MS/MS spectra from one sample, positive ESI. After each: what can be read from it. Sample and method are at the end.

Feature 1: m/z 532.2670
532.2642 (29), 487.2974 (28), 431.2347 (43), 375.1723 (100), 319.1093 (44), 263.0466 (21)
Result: Not annotated. Eluted at 6.1 min.

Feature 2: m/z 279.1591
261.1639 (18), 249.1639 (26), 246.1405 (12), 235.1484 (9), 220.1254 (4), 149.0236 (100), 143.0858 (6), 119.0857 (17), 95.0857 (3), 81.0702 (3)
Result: Likely formula C16H22O4 ([M+H]+, ion C16H23O4+). Eluted at 5.5 min.
Annotated peaks: 149.0236 C8H5O3+; 143.0858 C11H11+; 119.0857 C9H11+
Structure candidates for C16H22O4 [M+H]+, most likely first: Dibutyl phthalate, CCCCOC(=O)c1ccccc1C(=O)OCCCC, p=0.19; Octyl hydrogen phthalate, CCCCCCCCOC(=O)c1ccccc1C(=O)O, p=0.07; Diisobutyl phthalate, CC(C)COC(=O)c1ccccc1C(=O)OCC(C)C, p=0.04; 2-O-butan-2-yl 1-O-butyl benzene-1,2-dicarboxylate, CCCCOC(=O)c1ccccc1C(=O)OC(C)CC, p=0.04; something else, p=0.66

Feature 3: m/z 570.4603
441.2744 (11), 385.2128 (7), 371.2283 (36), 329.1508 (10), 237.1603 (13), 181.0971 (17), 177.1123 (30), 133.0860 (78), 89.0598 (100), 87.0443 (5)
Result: Likely formula C29H60O9 ([M+NH4]+, ion C29H64NO9+). Eluted at 6.0 min.
Annotated peaks: 371.2283 C16H35O9+; 177.1123 C8H17O4+; 133.0860 C6H13O3+; 89.0598 C4H9O2+; 87.0443 C4H7O2+
Structure candidates for C29H60O9 [M+NH4]+, most likely first: CCCCCCCCCCCC(C)OCCOCCOCCOCCOCCOCCOCCOCCO, p=0.26; CCCCCCCCCCCCCOCCOCCOCCOCCOCCOCCOCCOCCO, p=0.14; CCCCCCCCCCC(CC)OCCOCCOCCOCCOCCOCCOCCOCCO (in silico), p=0.04; CCCCCCC(CCCCCC)OCCOCCOCCOCCOCCOCCOCCOCCO (in silico), p=0.03; something else, p=0.53

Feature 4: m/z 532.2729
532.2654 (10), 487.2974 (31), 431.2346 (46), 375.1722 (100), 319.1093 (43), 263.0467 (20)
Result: No confident match or formula. Eluted at 6.3 min.

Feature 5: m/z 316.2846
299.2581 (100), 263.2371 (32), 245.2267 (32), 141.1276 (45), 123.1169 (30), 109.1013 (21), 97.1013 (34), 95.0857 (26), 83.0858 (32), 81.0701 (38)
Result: Composition C18H38NO3+; not identified further. Likely class: Fatty Acyls. Eluted at 5.8 min.
Annotated peaks: 299.2581 C18H35O3+ loss of NH3; 263.2371 C18H31O+ loss of 2 H2O + NH3; 245.2267 C18H29+ loss of H9NO3; 141.1276 C9H17O+; 123.1169 C9H15+; 109.1013 C8H13+; 97.1013 C7H13+; 95.0857 C7H11+; 83.0858 C6H11+; 81.0701 C6H9+

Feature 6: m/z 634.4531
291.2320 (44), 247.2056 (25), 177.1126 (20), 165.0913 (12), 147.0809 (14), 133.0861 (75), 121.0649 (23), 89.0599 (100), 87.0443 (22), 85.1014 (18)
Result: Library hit: Nonoxynol-9; C33H60O10; [M+NH4]+; CCCCCCCCCc1ccc(OCCOCCOCCOCCOCCOCCOCCOCCOCCO)cc1. Eluted at 5.6 min.
Annotated peaks: 291.2320 C19H31O2+; 247.2056 C17H27O+; 177.1126 C8H17O4+; 165.0913 C10H13O2+; 147.0809 C10H11O+; 133.0861 C6H13O3+; 121.0649 C8H9O+; 89.0599 C4H9O2+; 87.0443 C4H7O2+; 85.1014 C6H13+

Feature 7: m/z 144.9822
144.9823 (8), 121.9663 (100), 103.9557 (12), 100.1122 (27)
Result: No confident match or formula. Eluted at 6.2 min.

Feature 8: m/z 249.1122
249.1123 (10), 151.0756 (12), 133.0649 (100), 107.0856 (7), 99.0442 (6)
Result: Likely formula C14H16O4 ([M+H]+, ion C14H17O4+). Eluted at 5.7 min.
Annotated peaks: 249.1123 C14H17O4+ precursor; 151.0756 C9H11O2+ loss of C5H6O2; 133.0649 C9H9O+; 107.0856 C8H11+; 99.0442 C5H7O2+

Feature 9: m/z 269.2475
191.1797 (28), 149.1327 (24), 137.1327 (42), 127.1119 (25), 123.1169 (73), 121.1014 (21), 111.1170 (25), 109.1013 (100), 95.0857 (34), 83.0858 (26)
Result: Likely formula C17H32O2 ([M+H]+, ion C17H33O2+). Eluted at 5.4 min.
Annotated peaks: 191.1797 C14H23+ loss of C3H10O2; 137.1327 C10H17+; 127.1119 C8H15O+; 123.1169 C9H15+; 121.1014 C9H13+; 111.1170 C8H15+; 109.1013 C8H13+; 95.0857 C7H11+; 83.0858 C6H11+

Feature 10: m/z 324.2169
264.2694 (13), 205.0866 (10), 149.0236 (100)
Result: Composition C18H30NO4+; not identified further. Likely class: Benzene and substituted derivatives. Eluted at 5.5 min.
Annotated peaks: 149.0236 C8H5O3+

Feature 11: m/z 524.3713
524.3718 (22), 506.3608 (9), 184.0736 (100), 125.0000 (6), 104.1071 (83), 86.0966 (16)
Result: Lipid: LPC 18:0 (C26H54NO7P, [M+H]+). Eluted at 5.6 min.
Annotated peaks: 524.3718 C26H55NO7P+ precursor; 506.3608 C26H53NO6P+ loss of H2O; 184.0736 C5H15NO4P+; 125.0000 C2H6O4P+; 104.1071 C5H14NO+; 86.0966 C5H12N+

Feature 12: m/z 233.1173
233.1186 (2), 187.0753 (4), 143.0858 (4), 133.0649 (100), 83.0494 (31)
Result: Composition C14H17O3+; not identified further. Eluted at 5.6 min.
Annotated peaks: 233.1186 C14H17O3+ precursor; 143.0858 C11H11+ loss of C3H6O3; 133.0649 C9H9O+; 83.0494 C5H7O+

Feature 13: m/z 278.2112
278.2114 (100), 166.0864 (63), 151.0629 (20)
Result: Best structure, with high confidence: 2-Ethylhexyl 4-(dimethylamino)benzoate, CCCCC(CC)COC(=O)c1ccc(N(C)C)cc1 (C17H27NO2, [M+H]+). Eluted at 6.3 min.
Annotated peaks: 278.2114 C17H28NO2+ precursor; 166.0864 C9H12NO2+; 151.0629 C8H9NO2+•
Structure candidates for C17H27NO2 [M+H]+, most likely first: 2-Ethylhexyl 4-(dimethylamino)benzoate, CCCCC(CC)COC(=O)c1ccc(N(C)C)cc1, p=0.93; something else, p=0.07

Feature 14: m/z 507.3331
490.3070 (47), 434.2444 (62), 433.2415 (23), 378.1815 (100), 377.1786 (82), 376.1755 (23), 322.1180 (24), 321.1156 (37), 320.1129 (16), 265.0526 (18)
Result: Not annotated. Eluted at 6.1 min.

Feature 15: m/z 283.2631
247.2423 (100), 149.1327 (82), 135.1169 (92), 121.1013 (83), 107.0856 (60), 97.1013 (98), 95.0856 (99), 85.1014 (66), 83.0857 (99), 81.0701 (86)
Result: Composition C18H35O2+; not identified further. Eluted at 5.6 min.
Annotated peaks: 247.2423 C18H31+ loss of 2 H2O; 149.1327 C11H17+; 135.1169 C10H15+; 121.1013 C9H13+; 107.0856 C8H11+; 97.1013 C7H13+; 95.0856 C7H11+; 85.1014 C6H13+; 83.0857 C6H11+; 81.0701 C6H9+

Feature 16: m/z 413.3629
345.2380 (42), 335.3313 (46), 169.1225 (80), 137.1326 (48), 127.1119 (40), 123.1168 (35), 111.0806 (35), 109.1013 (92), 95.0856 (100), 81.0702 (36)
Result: Likely formula C25H48O4 ([M+H]+, ion C25H49O4+). Eluted at 6.2 min.
Annotated peaks: 335.3313 C23H43O+ loss of C2H6O3; 169.1225 C10H17O2+; 137.1326 C10H17+; 127.1119 C8H15O+; 123.1168 C9H15+; 111.0806 C7H11O+; 109.1013 C8H13+; 95.0856 C7H11+; 81.0702 C6H9+

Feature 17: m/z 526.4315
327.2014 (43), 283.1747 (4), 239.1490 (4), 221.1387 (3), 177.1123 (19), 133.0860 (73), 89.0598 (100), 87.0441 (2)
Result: Likely formula C27H56O8 ([M+NH4]+, ion C27H60NO8+). Likely class: Organooxygen compounds. Eluted at 6.0 min.
Annotated peaks: 327.2014 C14H31O8+; 283.1747 C12H27O7+
Structure candidates for C27H56O8 [M+NH4]+, most likely first: CCCCCCCCCCCCCOCCOCCOCCOCCOCCOCCOCCO, p=0.19; CCCCCCCCCCCC(C)OCCOCCOCCOCCOCCOCCOCCO (in silico), p=0.10; something else, p=0.71

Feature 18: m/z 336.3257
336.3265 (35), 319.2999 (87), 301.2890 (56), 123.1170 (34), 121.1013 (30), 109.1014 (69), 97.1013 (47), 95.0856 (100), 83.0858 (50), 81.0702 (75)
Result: Likely formula C22H41NO ([M+H]+, ion C22H42NO+). Eluted at 5.9 min.
Annotated peaks: 336.3265 C22H42NO+ precursor; 319.2999 C22H39O+ loss of NH3; 301.2890 C22H37+ loss of H2O + NH3; 123.1170 C9H15+; 121.1013 C9H13+; 109.1014 C8H13+; 97.1013 C7H13+; 95.0856 C7H11+; 83.0858 C6H11+; 81.0702 C6H9+

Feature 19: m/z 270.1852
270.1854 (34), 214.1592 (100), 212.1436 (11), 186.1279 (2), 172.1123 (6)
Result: Likely formula C18H23NO ([M+H]+, ion C18H24NO+). Likely class: Indoles and derivatives. Eluted at 5.6 min.
Annotated peaks: 270.1854 C18H24NO+ precursor; 214.1592 C15H20N+ loss of C3H4O; 212.1436 C15H18N+ loss of C3H6O; 172.1123 C12H14N+ loss of C6H10O

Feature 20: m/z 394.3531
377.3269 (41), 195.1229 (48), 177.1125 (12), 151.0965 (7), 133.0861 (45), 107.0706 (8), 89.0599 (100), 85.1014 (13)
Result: Likely formula C21H44O5 ([M+NH4]+, ion C21H48NO5+). Likely class: Organooxygen compounds. Eluted at 6.1 min.
Annotated peaks: 377.3269 C21H45O5+ loss of NH3; 195.1229 C8H19O5+; 151.0965 C6H15O4+; 107.0706 C4H11O3+; 85.1014 C6H13+
Structure candidates for C21H44O5 [M+NH4]+, most likely first: 2-[2-[2-(2-tridecoxyethoxy)ethoxy]ethoxy]ethanol, CCCCCCCCCCCCCOCCOCCOCCOCCO, p=0.13; 2-[2-[2-(2-tridecan-7-yloxyethoxy)ethoxy]ethoxy]ethanol, CCCCCCC(CCCCCC)OCCOCCOCCOCCO, p=0.06; CCCCCCCCCCCC(C)OCCOCCOCCOCCO (in silico), p=0.04; something else, p=0.77

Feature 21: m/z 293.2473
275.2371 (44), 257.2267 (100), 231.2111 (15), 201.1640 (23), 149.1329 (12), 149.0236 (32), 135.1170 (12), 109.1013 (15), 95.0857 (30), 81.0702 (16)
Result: Likely formula C19H32O2 ([M+H]+, ion C19H33O2+). Eluted at 5.8 min.
Annotated peaks: 275.2371 C19H31O+ loss of H2O; 257.2267 C19H29+ loss of 2 H2O; 231.2111 C17H27+ loss of C2H6O2; 149.1329 C11H17+; 135.1170 C10H15+; 109.1013 C8H13+; 95.0857 C7H11+; 81.0702 C6H9+

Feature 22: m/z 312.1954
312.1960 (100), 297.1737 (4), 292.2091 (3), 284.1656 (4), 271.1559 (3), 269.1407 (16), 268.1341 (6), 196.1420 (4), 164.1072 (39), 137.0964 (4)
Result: Likely formula C20H25NO2 ([M+H]+, ion C20H26NO2+). Eluted at 5.5 min.
Annotated peaks: 312.1960 C20H26NO2+ precursor; 297.1737 C19H23NO2+•; 284.1656 C18H22NO2+ loss of C2H4; 269.1407 C17H19NO2+•; 268.1341 C17H18NO2+ loss of C3H8; 164.1072 C10H14NO+; 137.0964 C9H13O+
Structure candidates for C20H25NO2 [M+H]+, most likely first: CC1=CC(=O)C(C(C)C)=CC1=Nc1cc(C(C)C)c(O)cc1C, p=0.41; something else, p=0.59

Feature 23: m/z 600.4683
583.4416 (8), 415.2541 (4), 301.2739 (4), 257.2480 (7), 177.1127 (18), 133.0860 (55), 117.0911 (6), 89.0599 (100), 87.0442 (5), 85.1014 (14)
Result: Likely formula C30H62O10 ([M+NH4]+, ion C30H66NO10+). Likely class: Organooxygen compounds. Eluted at 5.7 min.
Annotated peaks: 583.4416 C30H63O10+ loss of NH3; 301.2739 C18H37O3+; 257.2480 C16H33O2+; 177.1127 C8H17O4+; 133.0860 C6H13O3+; 117.0911 C6H13O2+; 89.0599 C4H9O2+; 87.0442 C4H7O2+; 85.1014 C6H13+
Structure candidates for C30H62O10 [M+NH4]+, most likely first: CCCCCCCCCCOCC(C)OCC(C)OCCOCCOCCOCCOCCOCCOCCO, p=0.51; Polidocanol, CCCCCCCCCCCCOCCOCCOCCOCCOCCOCCOCCOCCOCCO, p=0.03; something else, p=0.46

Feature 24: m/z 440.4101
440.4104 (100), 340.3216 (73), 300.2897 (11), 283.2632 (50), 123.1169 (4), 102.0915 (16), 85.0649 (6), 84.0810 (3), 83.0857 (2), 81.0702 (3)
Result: Likely formula C27H53NO3 ([M+H]+, ion C27H54NO3+). Likely class: Fatty Acyls. Eluted at 5.8 min.
Annotated peaks: 440.4104 C27H54NO3+ precursor; 340.3216 C21H42NO2+; 300.2897 C18H38NO2+; 283.2632 C18H35O2+; 123.1169 C9H15+; 102.0915 C5H12NO+; 85.0649 C5H9O+; 84.0810 C5H10N+; 81.0702 C6H9+
Structure candidates for C27H53NO3 [M+H]+, most likely first: CCCCCCCCCCCCCCCC(=O)OCCN1C(C)(C)CC(O)CC1(C)C (in silico), p=0.20; something else, p=0.80

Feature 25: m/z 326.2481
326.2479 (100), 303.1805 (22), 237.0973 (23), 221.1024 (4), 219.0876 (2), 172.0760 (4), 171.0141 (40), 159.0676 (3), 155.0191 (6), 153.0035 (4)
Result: No confident match or formula. Eluted at 5.4 min.

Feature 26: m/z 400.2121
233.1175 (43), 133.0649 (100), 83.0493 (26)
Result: Likely formula C23H26O5 ([M+NH4]+, ion C23H30NO5+). Likely class: Benzene and substituted derivatives. Eluted at 5.6 min.
Annotated peaks: 233.1175 C14H17O3+; 133.0649 C9H9O+; 83.0493 C5H7O+

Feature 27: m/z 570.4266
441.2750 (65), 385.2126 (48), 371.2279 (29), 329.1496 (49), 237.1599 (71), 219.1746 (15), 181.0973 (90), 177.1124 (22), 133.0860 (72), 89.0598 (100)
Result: Best structure, with high confidence: Antioxidant 1024, CC(C)(C)c1cc(CCC(=O)NNC(=O)CCc2cc(C(C)(C)C)c(O)c(C(C)(C)C)c2)cc(C(C)(C)C)c1O (C34H52N2O4, [M+NH4]+). Eluted at 6.0 min.
Annotated peaks: 441.2750 C26H37N2O4+; 385.2126 C22H29N2O4+; 329.1496 C18H21N2O4+; 237.1599 C13H21N2O2+; 219.1746 C15H23O+; 181.0973 C9H13N2O2+
Structure candidates for C34H52N2O4 [M+NH4]+, most likely first: Antioxidant 1024, CC(C)(C)c1cc(CCC(=O)NNC(=O)CCc2cc(C(C)(C)C)c(O)c(C(C)(C)C)c2)cc(C(C)(C)C)c1O, p=0.92; something else, p=0.08

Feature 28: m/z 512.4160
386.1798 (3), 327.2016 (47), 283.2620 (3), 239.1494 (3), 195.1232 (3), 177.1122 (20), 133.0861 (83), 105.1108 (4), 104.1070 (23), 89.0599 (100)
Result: Composition C26H58NO8+; not identified further. Likely class: Organooxygen compounds. Eluted at 5.7 min.
Annotated peaks: 327.2016 C14H31O8+; 177.1122 C8H17O4+; 133.0861 C6H13O3+; 89.0599 C4H9O2+

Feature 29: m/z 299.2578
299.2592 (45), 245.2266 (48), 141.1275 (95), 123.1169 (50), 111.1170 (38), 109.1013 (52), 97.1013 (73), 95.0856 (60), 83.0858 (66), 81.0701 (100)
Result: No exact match. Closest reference: FA 18:2 ([M+H]+ 281.2475), shifted by +18.0106 (+H2O). Ion formula C18H35O3+. Likely change: water added: a hydrated form, or a less dehydrated ion of the same compound. Treat the relationship as a lead only. Eluted at 5.8 min.
Annotated peaks: 299.2592 C18H35O3+ precursor; 245.2266 C18H29+ loss of 3 H2O; 141.1275 C9H17O+; 123.1169 C9H15+; 111.1170 C8H15+; 109.1013 C8H13+; 97.1013 C7H13+; 95.0856 C7H11+; 83.0858 C6H11+; 81.0701 C6H9+

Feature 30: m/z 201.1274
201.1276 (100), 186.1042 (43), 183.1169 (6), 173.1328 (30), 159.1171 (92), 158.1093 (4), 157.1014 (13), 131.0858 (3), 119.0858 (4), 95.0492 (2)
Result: Composition C14H17O+; not identified further. Eluted at 5.9 min.
Annotated peaks: 201.1276 C14H17O+ precursor; 186.1042 C13H14O+•; 183.1169 C14H15+ loss of H2O; 173.1328 C13H17+ loss of CO; 159.1171 C12H15+ loss of C2H2O; 157.1014 C12H13+ loss of C2H4O; 119.0858 C9H11+ loss of C5H6O

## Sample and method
Organism or sample type: Homo sapiens
MS platform: Q Exactive
Clinical group: no disease reported
Method: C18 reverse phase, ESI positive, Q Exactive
Material: tooth powder
Extract: methanol-water (1:1)
Dataset: phase2 1000 teeth
MassIVE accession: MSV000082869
